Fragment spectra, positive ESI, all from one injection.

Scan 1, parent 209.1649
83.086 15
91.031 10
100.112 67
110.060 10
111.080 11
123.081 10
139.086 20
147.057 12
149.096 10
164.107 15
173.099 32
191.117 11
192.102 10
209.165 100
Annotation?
Composition C12H21N2O+; not identified further. RT = 2.9 min.
Fragment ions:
- 209.165 precursor
- 164.107 C10H14NO+ (C2H7N lost)
- 149.096 C10H13O+ (C2H8N2 lost)
- 139.086 C7H11N2O+ (C5H10 lost)
- 123.081 C8H11O+ (C4H10N2 lost)
- 111.080 C7H11O+ (C5H10N2 lost)
- 110.060 C6H8NO+ (C6H13N lost)
- 100.112 C6H14N+
- 83.086 C6H11+

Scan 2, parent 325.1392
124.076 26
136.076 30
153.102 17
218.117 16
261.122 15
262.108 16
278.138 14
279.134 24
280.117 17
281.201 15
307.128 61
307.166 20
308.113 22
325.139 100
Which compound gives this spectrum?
Composition C15H21N2O6+; not identified further. RT = 2.9 min.
Fragment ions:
- 325.139 precursor
- 308.113 C15H18NO6+ (NH3 lost)
- 307.128 C15H19N2O5+ (H2O lost)
- 280.117 C14H18NO5+ (CH3NO lost)
- 279.134 C14H19N2O4+ (CH2O2 lost)
- 262.108 C14H16NO4+ (CH5NO2 lost)
- 218.117 C13H16NO2+
- 153.102 C8H13N2O+
- 136.076 C8H10NO+
- 124.076 C7H10NO+

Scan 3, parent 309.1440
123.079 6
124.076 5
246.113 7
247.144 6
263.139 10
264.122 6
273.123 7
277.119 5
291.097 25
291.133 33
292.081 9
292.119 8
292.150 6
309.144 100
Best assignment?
Composition C15H21N2O5+; not identified further. RT = 2.9 min.
Fragment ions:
- 309.144 precursor
- 292.119 C15H18NO5+ (NH3 lost)
- 291.133 C15H19N2O4+ (H2O lost)
- 277.119 C14H17N2O4+ (CH4O lost)
- 273.123 C15H17N2O3+ (2 H2O lost)
- 264.122 C14H18NO4+ (CH3NO lost)
- 263.139 C14H19N2O3+ (CH2O2 lost)
- 247.144 C14H19N2O2+ (CH2O3 lost)
- 246.113 C14H16NO3+ (CH5NO2 lost)
- 124.076 C7H10NO+

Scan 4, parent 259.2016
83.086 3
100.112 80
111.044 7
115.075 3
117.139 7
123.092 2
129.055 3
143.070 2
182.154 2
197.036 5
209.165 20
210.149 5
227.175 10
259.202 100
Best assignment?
Ion C13H27N2O3+, likely [M+H]+ of C13H26N2O3; structure open. RT = 3.1 min.
Chance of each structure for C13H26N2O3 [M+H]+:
- methyl 6-(6-aminohexylamino)-6-oxohexanoate, COC(=O)CCCCC(=O)NCCCCCCN 0.45
- 7-(6-aminohexylamino)-7-oxoheptanoic acid, NCCCCCCNC(=O)CCCCCC(=O)O 0.18
- something else 0.37
Fragment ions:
- 259.202 precursor
- 227.175 C12H23N2O2+ (CH4O lost)
- 210.149 C12H20NO2+ (CH7NO lost)
- 209.165 C12H21N2O+ (CH6O2 lost)
- 129.055 C6H9O3+
- 117.139 C6H17N2+
- 111.044 C6H7O2+
- 100.112 C6H14N+
- 83.086 C6H11+

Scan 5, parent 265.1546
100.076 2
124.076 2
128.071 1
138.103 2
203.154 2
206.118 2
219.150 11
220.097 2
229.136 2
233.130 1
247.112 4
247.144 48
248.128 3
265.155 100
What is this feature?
Composition C14H21N2O3+; not identified further. RT = 3.1 min.
Fragment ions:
- 265.155 precursor
- 248.128 C14H18NO3+ (NH3 lost)
- 247.144 C14H19N2O2+ (H2O lost)
- 219.150 C13H19N2O+ (CH2O2 lost)

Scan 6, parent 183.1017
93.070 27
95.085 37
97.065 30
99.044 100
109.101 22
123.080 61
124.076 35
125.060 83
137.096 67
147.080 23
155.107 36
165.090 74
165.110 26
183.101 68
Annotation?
Composition C10H15O3+; not identified further. RT = 3.1 min.
Fragment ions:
- 183.101 precursor
- 165.090 C10H13O2+ (H2O lost)
- 155.107 C9H15O2+ (CO lost)
- 147.080 C10H11O+ (2 H2O lost)
- 137.096 C9H13O+ (CH2O2 lost)
- 125.060 C7H9O2+ (C3H6O lost)
- 123.080 C8H11O+ (C2H4O2 lost)
- 109.101 C8H13+ (C2H2O3 lost)
- 99.044 C5H7O2+ (C5H8O lost)
- 97.065 C6H9O+ (C4H6O2 lost)
- 95.085 C7H11+ (C3H4O3 lost)
- 93.070 C7H9+ (C3H6O3 lost)

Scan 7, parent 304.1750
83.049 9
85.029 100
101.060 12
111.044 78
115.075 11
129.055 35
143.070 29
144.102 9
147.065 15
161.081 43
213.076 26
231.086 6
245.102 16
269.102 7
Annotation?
Level 3: CAR 7:1;O2 | C14H25NO6 | [M+H]+. Only the carbons, unsaturation and extra oxygens of the chain are known. RT = 3.1 min.
Fragment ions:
- 245.102 C11H17O6+ (C3H9N lost)
- 231.086 C10H15O6+ (C4H11N lost)
- 161.081 C7H13O4+
- 147.065 C6H11O4+
- 144.102 C7H14NO2+
- 143.070 C7H11O3+
- 129.055 C6H9O3+
- 115.075 C6H11O2+
- 111.044 C6H7O2+
- 101.060 C5H9O2+
- 85.029 C4H5O2+
- 83.049 C5H7O+

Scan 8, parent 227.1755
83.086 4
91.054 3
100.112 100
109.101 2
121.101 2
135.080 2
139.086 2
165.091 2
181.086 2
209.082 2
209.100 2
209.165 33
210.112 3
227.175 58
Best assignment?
Composition C12H23N2O2+; not identified further. RT = 3.1 min.
Fragment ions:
- 227.175 precursor
- 209.165 C12H21N2O+ (H2O lost)
- 100.112 C6H14N+

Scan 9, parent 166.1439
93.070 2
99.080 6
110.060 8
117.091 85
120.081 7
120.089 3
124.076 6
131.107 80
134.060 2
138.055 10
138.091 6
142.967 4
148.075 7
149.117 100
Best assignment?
Ion C7H20NO3+, likely [M+NH4]+ of C7H16O3; structure open. RT = 3.2 min.
Fragment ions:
- 149.117 C7H17O3+ (NH3 lost)
- 131.107 C7H15O2+ (H2O + NH3 lost)
- 117.091 C6H13O2+ (CH7NO lost)
- 99.080 C6H11O+ (CH9NO2 lost)

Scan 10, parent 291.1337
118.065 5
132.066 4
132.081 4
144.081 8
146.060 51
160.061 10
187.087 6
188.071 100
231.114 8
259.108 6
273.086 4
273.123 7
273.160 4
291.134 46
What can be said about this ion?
Composition C15H19N2O4+; not identified further. RT = 3.2 min.
Fragment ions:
- 291.134 precursor
- 273.123 C15H17N2O3+ (H2O lost)
- 259.108 C14H15N2O3+ (CH4O lost)
- 231.114 C13H15N2O2+ (C2H4O2 lost)
- 188.071 C11H10NO2+
- 187.087 C11H11N2O+
- 160.061 C6H10NO4+
- 146.060 C9H8NO+
- 144.081 C10H10N+
- 118.065 C8H8N+

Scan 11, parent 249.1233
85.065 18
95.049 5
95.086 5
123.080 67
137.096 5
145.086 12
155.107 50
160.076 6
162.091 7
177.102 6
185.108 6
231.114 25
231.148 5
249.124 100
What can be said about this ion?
Composition C13H17N2O3+; not identified further. RT = 3.2 min.
Fragment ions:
- 249.124 precursor
- 231.114 C13H15N2O2+ (H2O lost)
- 185.108 C12H13N2+ (CH2O2 + H2O lost)
- 177.102 C10H13N2O+ (C3H4O2 lost)
- 162.091 C10H12NO+ (C3H5NO2 lost)
- 160.076 C10H10NO+ (C3H7NO2 lost)
- 155.107 C9H15O2+ (C4H2N2O lost)
- 145.086 C7H13O3+
- 137.096 C9H13O+
- 123.080 C8H11O+
- 95.086 C7H11+
- 95.049 C6H7O+
- 85.065 C5H9O+

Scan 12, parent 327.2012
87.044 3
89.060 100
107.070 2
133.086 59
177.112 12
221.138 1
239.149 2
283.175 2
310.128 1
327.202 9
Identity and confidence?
Composition C14H31O8+; not identified further. RT = 3.2 min.
Fragment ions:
- 327.202 precursor
- 177.112 C8H17O4+
- 133.086 C6H13O3+
- 89.060 C4H9O2+

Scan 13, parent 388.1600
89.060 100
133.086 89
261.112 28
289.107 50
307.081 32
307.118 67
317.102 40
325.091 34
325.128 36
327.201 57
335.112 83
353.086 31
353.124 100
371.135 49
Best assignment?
Ion C17H26NO9+, likely [M+NH4]+ of C17H22O9; structure open. RT = 3.3 min.
Fragment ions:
- 371.135 C17H23O9+ (NH3 lost)
- 353.124 C17H21O8+ (H2O + NH3 lost)
- 335.112 C17H19O7+ (2 H2O + NH3 lost)
- 325.128 C16H21O7+ (CH5NO2 lost)
- 325.091 C15H17O8+ (C2H9NO lost)
- 317.102 C17H17O6+ (H9NO3 lost)
- 307.118 C16H19O6+ (CH7NO3 lost)
- 307.081 C15H15O7+ (C2H11NO2 lost)
- 289.107 C16H17O5+ (CH9NO4 lost)
- 261.112 C15H17O4+
- 133.086 C6H13O3+
- 89.060 C4H9O2+

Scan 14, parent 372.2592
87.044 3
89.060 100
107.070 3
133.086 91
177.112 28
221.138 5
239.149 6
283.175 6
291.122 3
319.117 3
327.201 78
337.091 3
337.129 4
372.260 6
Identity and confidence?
Ion C16H38NO8+, likely [M+NH4]+ of C16H34O8; structure open. RT = 3.3 min.
Chance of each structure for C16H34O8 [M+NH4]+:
- CCOCCOCCOCCOCCOCCOCCOCCO 0.20
- something else 0.80
Fragment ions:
- 372.260 precursor
- 327.201 C14H31O8+ (C2H7N lost)
- 283.175 C12H27O7+ (C4H11NO lost)
- 239.149 C10H23O6+
- 177.112 C8H17O4+
- 133.086 C6H13O3+
- 89.060 C4H9O2+

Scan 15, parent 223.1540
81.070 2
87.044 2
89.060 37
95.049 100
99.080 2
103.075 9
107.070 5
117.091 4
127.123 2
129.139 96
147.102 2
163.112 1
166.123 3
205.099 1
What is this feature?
Ion C10H23O5+, likely [M+H]+ of C10H22O5; structure open. RT = 3.3 min.
Chance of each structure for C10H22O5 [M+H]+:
- CC(O)COC(C)COCCOCCO (in silico) 0.09
- 2-[2-[2-(2-hydroxyethoxy)ethoxy]propoxy]propan-1-ol, CC(CO)OCC(C)OCCOCCO 0.03
- something else 0.88
Fragment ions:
- 107.070 C4H11O3+
- 103.075 C5H11O2+
- 95.049 C6H7O+
- 89.060 C4H9O2+

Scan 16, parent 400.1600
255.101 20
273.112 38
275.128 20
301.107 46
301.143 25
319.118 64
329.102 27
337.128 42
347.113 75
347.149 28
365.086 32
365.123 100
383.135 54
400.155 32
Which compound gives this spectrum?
Ion C18H26NO9+, likely [M+NH4]+ of C18H22O9; structure open. RT = 3.3 min.
Fragment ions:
- 383.135 C18H23O9+ (NH3 lost)
- 365.123 C18H21O8+ (H2O + NH3 lost)
- 347.113 C18H19O7+ (2 H2O + NH3 lost)
- 337.128 C17H21O7+ (CH5NO2 lost)
- 329.102 C18H17O6+ (H9NO3 lost)
- 319.118 C17H19O6+ (CH7NO3 lost)
- 301.107 C17H17O5+ (CH9NO4 lost)
- 275.128 C16H19O4+
- 273.112 C16H17O4+
- 255.101 C16H15O3+

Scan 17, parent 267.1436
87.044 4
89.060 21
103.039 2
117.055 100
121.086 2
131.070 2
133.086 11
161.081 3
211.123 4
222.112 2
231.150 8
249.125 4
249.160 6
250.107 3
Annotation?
Ion C11H23O7+, likely [M+H]+ of C11H22O7; structure open. RT = 3.3 min.
Fragment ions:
- 133.086 C6H13O3+
- 117.055 C5H9O3+
- 89.060 C4H9O2+

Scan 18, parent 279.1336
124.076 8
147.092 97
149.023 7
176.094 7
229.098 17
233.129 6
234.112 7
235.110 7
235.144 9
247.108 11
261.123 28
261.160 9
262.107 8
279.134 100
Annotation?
Ion C14H19N2O4+, likely [M+H]+ of C14H18N2O4; structure open. RT = 3.3 min.
Chance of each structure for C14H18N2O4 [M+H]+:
- alpha-ribazole, Cc1cc2ncn(C3OC(CO)C(O)C3O)c2cc1C 0.12
- something else 0.88
Fragment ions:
- 279.134 precursor
- 262.107 C14H16NO4+ (NH3 lost)
- 261.123 C14H17N2O3+ (H2O lost)
- 247.108 C13H15N2O3+ (CH4O lost)
- 235.144 C13H19N2O2+ (CO2 lost)
- 234.112 C13H16NO3+ (CH3NO lost)
- 233.129 C13H17N2O2+ (CH2O2 lost)
- 229.098 C13H13N2O2+ (CH6O2 lost)
- 149.023 C8H5O3+
- 147.092 C9H11N2+
- 124.076 C7H10NO+

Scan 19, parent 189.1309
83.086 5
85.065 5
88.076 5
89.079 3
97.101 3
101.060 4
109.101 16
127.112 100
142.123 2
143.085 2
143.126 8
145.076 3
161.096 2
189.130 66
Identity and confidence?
Composition C10H21OS+; not identified further. RT = 3.3 min.
Chance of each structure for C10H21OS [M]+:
- CC(=O)CCCCCC[S+](C)C (in silico) 0.11
- something else 0.89
Fragment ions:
- 189.130 precursor
- 127.112 C8H15O+ (C2H6S lost)
- 109.101 C8H13+ (C2H8OS lost)
- 85.065 C5H9O+
- 83.086 C6H11+

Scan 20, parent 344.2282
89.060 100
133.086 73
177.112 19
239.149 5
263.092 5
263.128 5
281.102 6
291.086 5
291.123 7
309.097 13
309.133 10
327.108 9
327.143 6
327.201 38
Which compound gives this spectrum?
heptaethylene glycol, OCCOCCOCCOCCOCCOCCOCCO or a close isomer (C14H30O8, [M+NH4]+). RT = 3.3 min.
Chance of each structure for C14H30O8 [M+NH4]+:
- heptaethylene glycol, OCCOCCOCCOCCOCCOCCOCCO 0.15
- something else 0.85
Fragment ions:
- 327.201 C14H31O8+ (NH3 lost)
- 239.149 C10H23O6+
- 177.112 C8H17O4+
- 133.086 C6H13O3+
- 89.060 C4H9O2+

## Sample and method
Source given for the study: environmental samples
Mass spectrometer: Q Exactive
Preparation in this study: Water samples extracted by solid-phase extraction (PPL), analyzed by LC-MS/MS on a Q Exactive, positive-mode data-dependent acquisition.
This injection: material: reef seawater dissolved organic matter (PPL extract); extract: solid-phase extraction (PPL); setting: coral reef, Moorea
Study: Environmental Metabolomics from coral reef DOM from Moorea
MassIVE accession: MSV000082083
